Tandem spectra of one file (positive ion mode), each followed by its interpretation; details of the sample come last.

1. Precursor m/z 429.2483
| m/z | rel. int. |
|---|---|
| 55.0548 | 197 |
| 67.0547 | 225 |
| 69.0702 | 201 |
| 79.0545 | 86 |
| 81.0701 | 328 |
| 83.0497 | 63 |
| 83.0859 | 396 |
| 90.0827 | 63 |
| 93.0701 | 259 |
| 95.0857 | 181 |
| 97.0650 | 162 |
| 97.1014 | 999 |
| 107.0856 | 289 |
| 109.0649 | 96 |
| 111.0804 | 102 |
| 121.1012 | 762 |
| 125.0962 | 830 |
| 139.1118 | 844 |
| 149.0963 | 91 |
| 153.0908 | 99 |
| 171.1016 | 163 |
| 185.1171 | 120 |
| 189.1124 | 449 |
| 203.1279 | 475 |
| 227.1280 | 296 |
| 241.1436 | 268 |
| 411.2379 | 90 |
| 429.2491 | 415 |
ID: The ion is C22H37O8+. (p = 0.98). Elutes at 249 s.
Peaks: 55.0548 = C4H7+; 67.0547 = C5H7+; 69.0702 = C5H9+; 79.0545 = C6H7+; 81.0701 = C6H9+; 83.0497 = C5H7O+; 83.0859 = C6H11+; 93.0701 = C7H9+; 95.0857 = C7H11+; 97.0650 = C6H9O+; 97.1014 = C7H13+; 107.0856 = C8H11+; 109.0649 = C7H9O+; 111.0804 = C7H11O+; 121.1012 = C9H13+; 125.0962 = C8H13O+; 139.1118 = C9H15O+; 149.0963 = C10H13O+; 153.0908 = C9H13O2+; 171.1016 = C9H15O3+; 185.1171 = C10H17O3+; 189.1124 = C9H17O4+; 203.1279 = C10H19O4+; 227.1280 = C12H19O4+; 241.1436 = C13H21O4+; 411.2379 = C22H35O7+; 429.2491 = precursor

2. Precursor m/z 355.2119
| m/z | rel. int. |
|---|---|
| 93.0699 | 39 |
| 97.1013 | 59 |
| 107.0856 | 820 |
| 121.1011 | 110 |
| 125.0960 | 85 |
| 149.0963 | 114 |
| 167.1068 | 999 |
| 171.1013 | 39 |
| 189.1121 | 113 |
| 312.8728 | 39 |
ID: Likely formula C19H30O6 ([M+H]+, ion C19H31O6+). (p = 0.90). Elutes at 258 s.
Peaks: 97.1013 = C7H13+; 107.0856 = C8H11+; 121.1011 = C9H13+; 125.0960 = C8H13O+; 149.0963 = C10H13O+; 167.1068 = C10H15O2+; 189.1121 = C9H17O4+

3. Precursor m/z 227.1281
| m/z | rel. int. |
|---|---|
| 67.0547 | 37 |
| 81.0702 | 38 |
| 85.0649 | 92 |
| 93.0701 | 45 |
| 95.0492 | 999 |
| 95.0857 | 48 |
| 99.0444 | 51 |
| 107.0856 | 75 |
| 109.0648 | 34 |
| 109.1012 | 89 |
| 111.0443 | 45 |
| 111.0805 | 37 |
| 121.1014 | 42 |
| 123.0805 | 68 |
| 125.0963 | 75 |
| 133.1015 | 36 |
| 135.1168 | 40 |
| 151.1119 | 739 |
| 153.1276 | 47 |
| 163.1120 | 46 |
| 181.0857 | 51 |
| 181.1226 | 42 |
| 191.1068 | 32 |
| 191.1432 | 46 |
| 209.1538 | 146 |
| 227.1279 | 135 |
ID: The ion is C12H19O4+. (p = 0.99). Elutes at 247 s.
Peaks: 85.0649 = C5H9O+; 93.0701 = C7H9+; 95.0492 = C6H7O+; 95.0857 = C7H11+; 99.0444 = C5H7O2+; 107.0856 = C8H11+; 109.1012 = C8H13+; 111.0443 = C6H7O2+; 121.1014 = C9H13+; 123.0805 = C8H11O+; 125.0963 = C8H13O+; 135.1168 = C10H15+; 151.1119 = C10H15O+; 153.1276 = C10H17O+; 163.1120 = C11H15O+; 181.0857 = C10H13O3+; 181.1226 = C11H17O2+; 227.1279 = precursor

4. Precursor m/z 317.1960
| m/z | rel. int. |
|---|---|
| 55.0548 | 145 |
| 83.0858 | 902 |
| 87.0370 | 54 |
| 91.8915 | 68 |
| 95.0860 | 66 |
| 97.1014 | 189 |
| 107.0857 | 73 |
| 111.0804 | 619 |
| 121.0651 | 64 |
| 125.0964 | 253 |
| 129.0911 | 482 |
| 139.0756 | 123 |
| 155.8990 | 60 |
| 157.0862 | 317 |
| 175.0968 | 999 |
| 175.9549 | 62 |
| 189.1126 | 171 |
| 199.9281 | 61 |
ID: Likely formula C16H28O6 ([M+H]+, ion C16H29O6+). (p = 0.96). Elutes at 247 s.
Candidates for C16H28O6 [M+H]+, with the chance of each: 14% O=C(O)CCCCCCCOC(=O)CCCCCCC(=O)O (in silico); 4% CCC(CCCC(=O)O)COC(=O)CCCCCCC(=O)O (in silico); 82% other
Peaks: 55.0548 = C4H7+; 83.0858 = C6H11+; 95.0860 = C7H11+; 97.1014 = C7H13+; 107.0857 = C8H11+; 111.0804 = C7H11O+; 121.0651 = C8H9O+; 125.0964 = C8H13O+; 129.0911 = C7H13O2+; 139.0756 = C8H11O2+; 157.0862 = C8H13O3+; 175.0968 = C8H15O4+; 189.1126 = C9H17O4+

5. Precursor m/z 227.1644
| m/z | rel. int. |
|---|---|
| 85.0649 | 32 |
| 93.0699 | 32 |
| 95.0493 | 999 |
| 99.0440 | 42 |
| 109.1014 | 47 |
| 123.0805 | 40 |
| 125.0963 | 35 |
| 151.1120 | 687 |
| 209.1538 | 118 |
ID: The ion is C13H23O3+. (p = 1.00). Elutes at 248 s.
Peaks: 95.0493 = C6H7O+; 99.0440 = C5H7O2+; 109.1014 = C8H13+; 123.0805 = C8H11O+; 151.1120 = C10H15O+; 209.1538 = C13H21O2+

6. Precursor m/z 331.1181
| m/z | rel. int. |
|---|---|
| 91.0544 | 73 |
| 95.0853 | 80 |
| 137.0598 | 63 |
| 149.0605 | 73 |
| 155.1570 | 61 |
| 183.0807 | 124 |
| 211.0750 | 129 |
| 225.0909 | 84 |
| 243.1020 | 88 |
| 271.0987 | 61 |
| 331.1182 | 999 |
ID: The ion is C18H19O6+. (p = 0.94). Elutes at 246 s.
Candidates for C18H18O6 [M+H]+, with the chance of each: 12% COc1cc(CCc2cc(C=O)c(O)c(OC)c2)cc(C=O)c1O; 6% Ficusal, COc1cc(C2Oc3c(OC)cc(C=O)cc3C2CO)ccc1O; 3% COC(=O)Cc1ccc(Oc2cc(CC(=O)OC)ccc2O)cc1; 79% other
Peaks: 91.0544 = C7H7+; 95.0853 = C7H11+; 137.0598 = C8H9O2+; 149.0605 = C9H9O2+; 183.0807 = C13H11O+; 211.0750 = C14H11O2+; 225.0909 = C15H13O2+; 243.1020 = C15H15O3+; 331.1182 = precursor

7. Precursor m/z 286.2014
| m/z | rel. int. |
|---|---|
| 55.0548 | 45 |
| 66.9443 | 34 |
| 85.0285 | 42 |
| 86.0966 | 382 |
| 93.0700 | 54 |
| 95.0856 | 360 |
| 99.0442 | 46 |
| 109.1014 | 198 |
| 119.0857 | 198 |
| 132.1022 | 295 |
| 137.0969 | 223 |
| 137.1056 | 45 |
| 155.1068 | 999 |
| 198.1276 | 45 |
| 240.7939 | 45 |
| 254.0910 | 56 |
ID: The ion is C15H28NO4+. Likely class: Carboxylic acids and derivatives. (p = 1.00). Elutes at 247 s.
Peaks: 55.0548 = C4H7+; 85.0285 = C4H5O2+; 86.0966 = C5H12N+; 93.0700 = C7H9+; 95.0856 = C7H11+; 99.0442 = C5H7O2+; 109.1014 = C8H13+; 119.0857 = C9H11+; 132.1022 = C6H14NO2+; 137.0969 = C9H13O+; 155.1068 = C9H15O2+; 198.1276 = C14H16N+

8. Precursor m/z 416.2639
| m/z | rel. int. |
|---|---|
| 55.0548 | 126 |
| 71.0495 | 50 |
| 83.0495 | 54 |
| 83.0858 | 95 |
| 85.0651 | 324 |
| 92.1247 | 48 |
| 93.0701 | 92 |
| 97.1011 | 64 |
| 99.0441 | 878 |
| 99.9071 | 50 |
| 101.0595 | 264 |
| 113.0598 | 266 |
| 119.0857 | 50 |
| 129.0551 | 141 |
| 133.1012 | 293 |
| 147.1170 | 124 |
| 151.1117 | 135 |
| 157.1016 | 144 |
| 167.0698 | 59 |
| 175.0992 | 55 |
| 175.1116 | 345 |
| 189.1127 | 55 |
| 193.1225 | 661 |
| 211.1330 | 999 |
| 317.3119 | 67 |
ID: Likely formula C21H34O7 ([M+NH4]+, ion C21H38NO7+). (p = 0.94). Elutes at 253 s.
Peaks: 55.0548 = C4H7+; 71.0495 = C4H7O+; 83.0495 = C5H7O+; 83.0858 = C6H11+; 85.0651 = C5H9O+; 93.0701 = C7H9+; 97.1011 = C7H13+; 99.0441 = C5H7O2+; 101.0595 = C5H9O2+; 113.0598 = C6H9O2+; 119.0857 = C9H11+; 129.0551 = C6H9O3+; 133.1012 = C10H13+; 147.1170 = C11H15+; 151.1117 = C10H15O+; 157.1016 = C12H13+; 167.0698 = C9H11O3+; 175.1116 = C12H15O+; 189.1127 = C9H17O4+; 193.1225 = C12H17O2+; 211.1330 = C12H19O3+

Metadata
Organism or sample type: Homo sapiens
MS platform: Q Exactive
Study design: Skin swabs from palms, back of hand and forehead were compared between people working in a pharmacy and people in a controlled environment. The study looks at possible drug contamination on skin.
Sample metadata: material: skin swab
Dataset: Pharm vs Control Skin study
